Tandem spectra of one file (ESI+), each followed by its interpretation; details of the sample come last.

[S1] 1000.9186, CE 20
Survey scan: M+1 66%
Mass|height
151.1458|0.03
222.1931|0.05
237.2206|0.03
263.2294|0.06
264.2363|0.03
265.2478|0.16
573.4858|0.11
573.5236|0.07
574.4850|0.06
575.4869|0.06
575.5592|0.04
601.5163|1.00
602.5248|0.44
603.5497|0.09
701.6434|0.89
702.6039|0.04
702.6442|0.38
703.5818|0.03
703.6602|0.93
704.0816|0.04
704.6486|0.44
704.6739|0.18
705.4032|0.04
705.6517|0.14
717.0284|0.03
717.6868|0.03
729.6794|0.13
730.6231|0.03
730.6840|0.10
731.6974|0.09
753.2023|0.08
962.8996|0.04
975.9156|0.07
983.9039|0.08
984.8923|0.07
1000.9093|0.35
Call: Ion formula C64H122NO6+; adduct and structure open. Class: Glycerolipids. It comes off at 659 s.
Assigned peaks: m/z 573.4858 C37H65O4+ | m/z 573.5236 C38H69O3+ | m/z 574.4850 C36H64NO4+ | m/z 601.5163 C39H69O4+ | m/z 602.5248 C39H70O4+• | m/z 701.6434 C46H85O4+ | m/z 703.6602 C46H87O4+ | m/z 729.6794 C48H89O4+ | m/z 983.9039 C64H119O6+ | m/z 984.8923 C63H118NO6+

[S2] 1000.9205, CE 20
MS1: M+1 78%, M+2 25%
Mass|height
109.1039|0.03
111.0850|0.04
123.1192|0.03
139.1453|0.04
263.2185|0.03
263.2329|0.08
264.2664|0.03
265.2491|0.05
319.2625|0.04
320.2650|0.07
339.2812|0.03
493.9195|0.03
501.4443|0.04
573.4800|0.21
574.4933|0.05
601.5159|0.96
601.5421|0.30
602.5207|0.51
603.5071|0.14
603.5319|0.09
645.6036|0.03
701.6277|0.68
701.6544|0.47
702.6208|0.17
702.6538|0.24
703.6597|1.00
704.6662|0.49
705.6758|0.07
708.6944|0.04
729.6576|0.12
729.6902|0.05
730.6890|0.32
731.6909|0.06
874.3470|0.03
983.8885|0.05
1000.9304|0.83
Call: Ion formula C64H122NO6+; adduct and structure open. Class: Glycerolipids. It comes off at 659 s.
Assigned peaks: m/z 501.4443 C37H57+ | m/z 601.5159 C39H69O4+ | m/z 601.5421 C36H73O6+ | m/z 603.5319 C39H71O4+ | m/z 701.6277 C45H83NO4+• | m/z 702.6538 C46H86O4+• | m/z 703.6597 C46H87O4+ | m/z 705.6758 C46H89O4+ | m/z 730.6890 C44H92NO6+ | m/z 1000.9304 C64H122NO6+ (precursor)

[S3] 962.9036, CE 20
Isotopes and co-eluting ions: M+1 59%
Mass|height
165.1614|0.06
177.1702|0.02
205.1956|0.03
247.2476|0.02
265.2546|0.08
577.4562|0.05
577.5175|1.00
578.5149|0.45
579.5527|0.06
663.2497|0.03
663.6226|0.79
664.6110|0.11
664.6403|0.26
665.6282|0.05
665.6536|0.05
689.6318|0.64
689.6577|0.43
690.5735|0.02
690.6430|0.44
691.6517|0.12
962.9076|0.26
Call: Ion formula C61H120NO6+; adduct and structure open. Class: Glycerolipids. It comes off at 661 s.
Assigned peaks: m/z 577.5175 C37H69O4+ | m/z 578.5149 C36H68NO4+ | m/z 689.6318 C44H83NO4+• | m/z 690.6430 C44H84NO4+ | m/z 962.9076 C61H120NO6+ (precursor)

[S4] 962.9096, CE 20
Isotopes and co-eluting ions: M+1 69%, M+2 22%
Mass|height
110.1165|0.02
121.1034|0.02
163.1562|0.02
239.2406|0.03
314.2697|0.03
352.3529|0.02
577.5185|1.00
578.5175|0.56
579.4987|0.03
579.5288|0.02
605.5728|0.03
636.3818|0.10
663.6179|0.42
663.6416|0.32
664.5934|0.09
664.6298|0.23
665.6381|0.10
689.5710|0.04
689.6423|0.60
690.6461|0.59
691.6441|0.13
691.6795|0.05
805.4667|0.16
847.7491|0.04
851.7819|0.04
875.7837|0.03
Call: Ion formula C61H120NO6+; adduct and structure open. Class: Glycerolipids. It comes off at 660 s.
Assigned peaks: m/z 577.5185 C37H69O4+ | m/z 578.5175 C36H68NO4+ | m/z 689.6423 C45H85O4+

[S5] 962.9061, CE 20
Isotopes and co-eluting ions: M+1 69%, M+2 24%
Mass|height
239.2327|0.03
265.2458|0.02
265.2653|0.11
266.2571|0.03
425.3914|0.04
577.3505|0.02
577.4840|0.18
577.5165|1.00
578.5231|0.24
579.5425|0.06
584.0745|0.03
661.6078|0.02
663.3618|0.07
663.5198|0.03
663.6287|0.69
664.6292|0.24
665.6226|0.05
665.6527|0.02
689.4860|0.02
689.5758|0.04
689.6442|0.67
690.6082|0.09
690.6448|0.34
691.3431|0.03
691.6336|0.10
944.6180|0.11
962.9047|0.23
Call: triacylglycerol; TG 58:1; C61H116O6; [M+NH4]+. It comes off at 660 s.
Assigned peaks: m/z 577.5165 C37H69O4+ | m/z 663.6287 C43H83O4+ | m/z 689.6442 C45H85O4+ | m/z 962.9047 C61H120NO6+ (precursor)

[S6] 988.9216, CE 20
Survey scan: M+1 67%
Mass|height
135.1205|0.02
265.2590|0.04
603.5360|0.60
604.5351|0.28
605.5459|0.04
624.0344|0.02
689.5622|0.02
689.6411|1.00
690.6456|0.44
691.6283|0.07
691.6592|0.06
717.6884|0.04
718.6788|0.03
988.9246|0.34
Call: [M+NH4]+ of TG 60:2, C63H118O6 (rule-based lipid annotation). Sum composition; the individual chains are not resolved. It comes off at 663 s.
Assigned peaks: m/z 603.5360 C39H71O4+ | m/z 689.6411 C45H85O4+ | m/z 691.6283 C44H83O5+ | m/z 691.6592 C45H87O4+ | m/z 988.9246 C63H122NO6+ (precursor)

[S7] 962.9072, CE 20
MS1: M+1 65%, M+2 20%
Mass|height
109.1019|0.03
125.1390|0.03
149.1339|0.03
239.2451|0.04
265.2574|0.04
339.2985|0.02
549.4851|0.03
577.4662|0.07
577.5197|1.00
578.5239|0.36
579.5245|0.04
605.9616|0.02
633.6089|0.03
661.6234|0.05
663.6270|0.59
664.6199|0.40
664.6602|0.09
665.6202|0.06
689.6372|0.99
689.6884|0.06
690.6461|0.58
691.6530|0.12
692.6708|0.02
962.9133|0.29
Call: Ion formula C61H120NO6+; adduct and structure open. Class: Glycerolipids. It comes off at 661 s.
Assigned peaks: m/z 577.5197 C37H69O4+ | m/z 663.6270 C43H83O4+ | m/z 664.6199 C42H82NO4+ | m/z 664.6602 C43H86NO3+ | m/z 962.9133 C61H120NO6+ (precursor)

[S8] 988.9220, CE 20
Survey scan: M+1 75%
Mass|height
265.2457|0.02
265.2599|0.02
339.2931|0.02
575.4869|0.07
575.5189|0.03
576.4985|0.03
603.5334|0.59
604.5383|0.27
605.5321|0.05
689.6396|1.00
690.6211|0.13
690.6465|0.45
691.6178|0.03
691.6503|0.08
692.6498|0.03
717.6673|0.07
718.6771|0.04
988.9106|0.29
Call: triacylglycerol; TG 60:2; C63H118O6; [M+NH4]+. It comes off at 664 s.
Assigned peaks: m/z 603.5334 C39H71O4+ | m/z 689.6396 C45H85O4+

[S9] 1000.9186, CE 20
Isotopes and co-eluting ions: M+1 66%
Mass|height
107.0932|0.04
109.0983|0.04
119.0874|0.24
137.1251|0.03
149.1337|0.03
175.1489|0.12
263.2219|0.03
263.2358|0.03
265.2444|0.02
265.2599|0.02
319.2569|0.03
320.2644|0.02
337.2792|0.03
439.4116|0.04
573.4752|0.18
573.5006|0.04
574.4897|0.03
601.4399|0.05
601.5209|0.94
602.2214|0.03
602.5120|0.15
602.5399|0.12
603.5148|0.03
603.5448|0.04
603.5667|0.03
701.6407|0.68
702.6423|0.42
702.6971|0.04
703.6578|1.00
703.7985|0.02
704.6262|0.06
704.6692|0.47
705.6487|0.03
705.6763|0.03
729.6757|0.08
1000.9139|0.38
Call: Ion formula C64H122NO6+; adduct and structure open. Class: Glycerolipids. It comes off at 659 s.
Assigned peaks: m/z 175.1489 C13H19+ | m/z 573.4752 C36H63NO4+• | m/z 601.5209 C39H69O4+ | m/z 602.5120 C38H68NO4+ | m/z 701.6407 C46H85O4+ | m/z 702.6423 C45H84NO4+ | m/z 703.6578 C46H87O4+ | m/z 729.6757 C48H89O4+

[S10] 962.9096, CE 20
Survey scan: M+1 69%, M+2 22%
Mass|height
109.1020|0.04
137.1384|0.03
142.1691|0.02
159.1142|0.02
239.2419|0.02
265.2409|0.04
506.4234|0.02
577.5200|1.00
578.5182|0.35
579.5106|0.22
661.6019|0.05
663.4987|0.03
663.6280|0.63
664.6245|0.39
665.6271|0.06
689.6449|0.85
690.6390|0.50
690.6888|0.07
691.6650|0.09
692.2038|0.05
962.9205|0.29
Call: Ion formula C61H120NO6+; adduct and structure open. Class: Glycerolipids. It comes off at 660 s.
Assigned peaks: m/z 577.5200 C37H69O4+ | m/z 578.5182 C36H68NO4+ | m/z 663.6280 C43H83O4+ | m/z 664.6245 C42H82NO4+ | m/z 689.6449 C45H85O4+ | m/z 690.6390 C44H84NO4+ | m/z 962.9205 C61H120NO6+ (precursor)

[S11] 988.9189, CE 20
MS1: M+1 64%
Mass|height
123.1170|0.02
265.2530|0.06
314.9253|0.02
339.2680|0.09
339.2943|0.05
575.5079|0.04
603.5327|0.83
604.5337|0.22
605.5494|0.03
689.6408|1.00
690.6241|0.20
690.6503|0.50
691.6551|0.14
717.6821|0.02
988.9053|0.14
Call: Ion formula C63H122NO6+; adduct and structure open. Class: Glycerolipids. It comes off at 662 s.
Assigned peaks: m/z 265.2530 C18H33O+ | m/z 339.2680 C24H35O+ | m/z 603.5327 C39H71O4+ | m/z 689.6408 C45H85O4+

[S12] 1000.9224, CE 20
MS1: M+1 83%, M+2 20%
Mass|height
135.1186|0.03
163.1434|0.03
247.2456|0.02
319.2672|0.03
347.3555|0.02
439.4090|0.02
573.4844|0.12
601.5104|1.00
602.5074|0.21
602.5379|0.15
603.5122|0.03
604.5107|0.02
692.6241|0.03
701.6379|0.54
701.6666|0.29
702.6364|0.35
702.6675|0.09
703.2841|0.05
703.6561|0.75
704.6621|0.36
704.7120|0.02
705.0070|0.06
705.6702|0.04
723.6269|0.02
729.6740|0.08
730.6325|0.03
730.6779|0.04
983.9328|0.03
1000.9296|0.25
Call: Ion formula C64H122NO6+; adduct and structure open. Class: Glycerolipids. It comes off at 658 s.
Assigned peaks: m/z 573.4844 C37H65O4+ | m/z 601.5104 C38H67NO4+• | m/z 602.5379 C35H72NO6+ | m/z 701.6666 C43H89O6+ | m/z 702.6364 C45H84NO4+ | m/z 703.6561 C46H87O4+ | m/z 729.6740 C48H89O4+ | m/z 1000.9296 C64H122NO6+ (precursor)

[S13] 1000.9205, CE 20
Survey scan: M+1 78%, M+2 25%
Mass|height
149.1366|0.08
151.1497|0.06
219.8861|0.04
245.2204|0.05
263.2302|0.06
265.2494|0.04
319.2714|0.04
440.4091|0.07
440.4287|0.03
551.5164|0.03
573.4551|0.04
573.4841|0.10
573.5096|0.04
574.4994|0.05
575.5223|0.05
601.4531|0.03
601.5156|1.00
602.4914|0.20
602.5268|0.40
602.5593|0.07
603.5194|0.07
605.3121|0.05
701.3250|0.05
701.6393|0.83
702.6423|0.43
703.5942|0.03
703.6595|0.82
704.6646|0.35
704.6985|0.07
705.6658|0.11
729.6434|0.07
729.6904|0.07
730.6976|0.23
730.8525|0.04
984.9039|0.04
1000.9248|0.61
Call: Ion formula C64H122NO6+; adduct and structure open. Class: Glycerolipids. It comes off at 659 s.
Assigned peaks: m/z 440.4091 C27H54NO3+ | m/z 573.4841 C37H65O4+ | m/z 573.5096 C34H69O6+ | m/z 575.5223 C34H71O6+ | m/z 601.5156 C39H69O4+ | m/z 602.4914 C38H66O5+• | m/z 602.5268 C39H70O4+• | m/z 702.6423 C45H84NO4+ | m/z 703.6595 C46H87O4+ | m/z 729.6434 C47H85O5+ | m/z 1000.9248 C64H122NO6+ (precursor)

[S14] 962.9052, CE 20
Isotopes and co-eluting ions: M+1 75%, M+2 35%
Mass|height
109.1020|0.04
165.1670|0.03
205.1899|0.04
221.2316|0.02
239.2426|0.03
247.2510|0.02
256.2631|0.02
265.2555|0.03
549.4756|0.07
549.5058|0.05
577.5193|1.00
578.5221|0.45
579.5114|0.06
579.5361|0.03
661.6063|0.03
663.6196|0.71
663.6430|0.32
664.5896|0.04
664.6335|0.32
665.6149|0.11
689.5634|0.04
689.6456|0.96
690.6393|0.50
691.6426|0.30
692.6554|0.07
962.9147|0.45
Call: Ion formula C61H120NO6+; adduct and structure open. Class: Glycerolipids. It comes off at 664 s.
Assigned peaks: m/z 577.5193 C37H69O4+ | m/z 664.5896 C41H78NO5+ | m/z 689.6456 C45H85O4+ | m/z 690.6393 C44H84NO4+ | m/z 692.6554 C44H86NO4+ | m/z 962.9147 C61H120NO6+ (precursor)

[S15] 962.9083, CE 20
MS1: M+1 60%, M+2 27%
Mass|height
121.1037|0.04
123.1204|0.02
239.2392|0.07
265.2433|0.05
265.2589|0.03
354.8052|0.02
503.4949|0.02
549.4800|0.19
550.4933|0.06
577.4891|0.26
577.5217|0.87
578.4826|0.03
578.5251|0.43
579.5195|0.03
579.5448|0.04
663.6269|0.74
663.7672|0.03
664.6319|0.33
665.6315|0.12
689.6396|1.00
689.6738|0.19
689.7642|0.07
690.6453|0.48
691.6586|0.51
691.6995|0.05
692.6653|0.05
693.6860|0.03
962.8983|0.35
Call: Lipid: TG 58:1 (C61H116O6, [M+NH4]+). Sum composition; the individual chains are not resolved. It comes off at 664 s.
Assigned peaks: m/z 577.5217 C37H69O4+ | m/z 663.6269 C43H83O4+ | m/z 691.6586 C45H87O4+ | m/z 691.6995 C46H91O3+

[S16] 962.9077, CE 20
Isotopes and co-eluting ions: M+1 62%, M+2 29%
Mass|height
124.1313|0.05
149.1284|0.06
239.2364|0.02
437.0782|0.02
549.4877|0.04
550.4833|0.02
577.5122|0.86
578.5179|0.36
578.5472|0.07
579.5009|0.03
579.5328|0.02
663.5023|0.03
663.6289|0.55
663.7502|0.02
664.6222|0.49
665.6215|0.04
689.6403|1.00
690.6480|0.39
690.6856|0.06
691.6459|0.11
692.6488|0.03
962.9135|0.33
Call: Ion formula C61H120NO6+; adduct and structure open. Class: Glycerolipids. It comes off at 662 s.
Assigned peaks: m/z 578.5472 C37H72NO3+ | m/z 663.6289 C43H83O4+ | m/z 664.6222 C42H82NO4+ | m/z 689.6403 C45H85O4+ | m/z 962.9135 C61H120NO6+ (precursor)

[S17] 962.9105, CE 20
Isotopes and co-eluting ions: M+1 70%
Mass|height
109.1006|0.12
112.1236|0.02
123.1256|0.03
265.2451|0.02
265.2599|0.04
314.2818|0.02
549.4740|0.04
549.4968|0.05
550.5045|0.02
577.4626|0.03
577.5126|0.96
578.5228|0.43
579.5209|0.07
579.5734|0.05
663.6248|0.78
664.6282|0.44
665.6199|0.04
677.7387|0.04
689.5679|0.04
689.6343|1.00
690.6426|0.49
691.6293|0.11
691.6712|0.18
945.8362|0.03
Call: Ion formula C61H120NO6+; adduct and structure open. Class: Glycerolipids. It comes off at 663 s.
Assigned peaks: m/z 109.1006 C8H13+ | m/z 579.5734 C38H75O3+ | m/z 663.6248 C43H83O4+ | m/z 664.6282 C42H82NO4+ | m/z 689.6343 C44H83NO4+• | m/z 690.6426 C44H84NO4+

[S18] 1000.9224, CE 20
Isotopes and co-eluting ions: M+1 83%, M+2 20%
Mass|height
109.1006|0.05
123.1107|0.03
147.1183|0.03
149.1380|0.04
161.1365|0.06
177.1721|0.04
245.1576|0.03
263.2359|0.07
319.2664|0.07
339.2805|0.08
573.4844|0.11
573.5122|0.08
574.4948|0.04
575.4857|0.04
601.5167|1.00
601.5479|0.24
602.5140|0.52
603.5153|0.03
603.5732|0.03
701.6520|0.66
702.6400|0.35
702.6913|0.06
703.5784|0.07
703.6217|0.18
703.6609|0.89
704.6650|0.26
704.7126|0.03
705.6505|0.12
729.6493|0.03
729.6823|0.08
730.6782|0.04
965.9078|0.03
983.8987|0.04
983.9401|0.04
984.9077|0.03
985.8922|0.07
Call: Ion formula C64H122NO6+; adduct and structure open. Class: Glycerolipids. It comes off at 658 s.
Assigned peaks: m/z 109.1006 C8H13+ | m/z 263.2359 C18H31O+ | m/z 573.4844 C37H65O4+ | m/z 601.5167 C39H69O4+ | m/z 602.5140 C38H68NO4+ | m/z 702.6400 C45H84NO4+ | m/z 703.6217 C45H83O5+ | m/z 703.6609 C46H87O4+

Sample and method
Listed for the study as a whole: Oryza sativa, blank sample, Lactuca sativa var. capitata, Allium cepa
Instrument: Waters Xevo G2 Q-Tof
Run details: organism: Persea americana; tissue: fruit storage parenchyma(fruit flesh)
Dataset: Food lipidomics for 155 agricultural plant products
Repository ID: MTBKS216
